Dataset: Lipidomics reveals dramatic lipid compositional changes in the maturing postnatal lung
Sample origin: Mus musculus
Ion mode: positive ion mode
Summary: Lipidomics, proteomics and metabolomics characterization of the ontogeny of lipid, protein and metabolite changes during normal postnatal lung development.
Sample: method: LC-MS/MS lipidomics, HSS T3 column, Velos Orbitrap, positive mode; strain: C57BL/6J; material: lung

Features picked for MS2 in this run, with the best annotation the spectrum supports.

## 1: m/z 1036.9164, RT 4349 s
(91.054, 63) (C7H7+)
(93.069, 37) (C7H9+)
(95.085, 100) (C7H11+)
(97.101, 47) (C7H13+)
(105.069, 43) (C8H9+)
(107.085, 32) (C8H11+)
(109.100, 64) (C8H13+)
(119.085, 45) (C9H11+)
(121.100, 44) (C9H13+)
(123.116, 30) (C9H15+)
(131.085, 34) (C10H11+)
(133.100, 43) (C10H13+)
(135.116, 33) (C10H15+)
(145.100, 28) (C11H13+)
What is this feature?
Ion formula probably C67H122NO6+.

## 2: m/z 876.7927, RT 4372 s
(95.085, 22) (C7H11+)
(97.101, 9) (C7H13+)
(109.101, 17) (C8H13+)
(121.100, 9) (C9H13+)
(123.116, 8) (C9H15+)
(135.116, 9) (C10H15+)
(239.235, 9) (C16H31O+)
(247.240, 5) (C18H31+)
(265.250, 15) (C18H33O+)
(551.498, 5) (C35H67O4+)
(575.500, 19) (C37H67O4+)
(577.514, 100) (C37H69O4+)
(579.529, 19) (C37H71O4+)
(603.530, 75) (C39H71O4+)
Identity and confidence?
[M+NH4]+ of TG 52:2, C55H102O6 (rule-based lipid annotation). Sum composition; the individual chains are not resolved.

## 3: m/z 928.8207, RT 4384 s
(91.054, 33) (C7H7+)
(93.069, 30) (C7H9+)
(95.085, 100) (C7H11+)
(97.101, 29) (C7H13+)
(105.069, 26) (C8H9+)
(107.085, 28) (C8H11+)
(109.100, 59) (C8H13+)
(119.085, 29) (C9H11+)
(121.100, 41) (C9H13+)
(123.116, 33) (C9H15+)
(131.085, 22) (C10H11+)
(133.100, 26) (C10H13+)
(135.116, 33) (C10H15+)
(149.131, 18) (C11H17+)
Best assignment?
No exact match. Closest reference: TG 55:5 ([M+NH4]+ 912.8015), shifted by +16.0313 (+CH4). Formula C59H106O6, [M+NH4]+. Treat the relationship as a lead only.

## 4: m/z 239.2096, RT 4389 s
(98.096, 13) (C6H12N+)
(116.967, 13)
(124.111, 16) (C8H14N+)
(125.095, 16) (C8H13O+)
(138.127, 12) (C9H16N+)
(139.111, 19) (C9H15O+)
(164.142, 15) (C11H18N+)
(178.158, 6) (C12H20N+)
(182.153, 78) (C11H20NO+)
(196.168, 20) (C12H22NO+)
(197.040, 8)
(221.200, 12) (C14H25N2+)
(222.184, 24) (C14H24NO+)
(239.210, 100) (C14H27N2O+ precursor)
Best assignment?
Ion C14H27N2O+, likely [M+H]+ of C14H26N2O; structure open.

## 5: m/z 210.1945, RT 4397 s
(96.080, 5) (C6H10N+)
(98.096, 34) (C6H12N+)
(113.107, 12) (C6H13N2+)
(138.127, 56) (C9H16N+)
(148.111, 6)
(149.119, 9)
(150.090, 13)
(153.137, 100) (C9H17N2+)
(164.106, 6)
(192.137, 3)
(193.169, 11) (C12H21N2+)
(210.195, 21) (C12H24N3+ precursor)
Best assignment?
Ion C12H24N3+, likely [M+H]+ of C12H23N3; structure open.
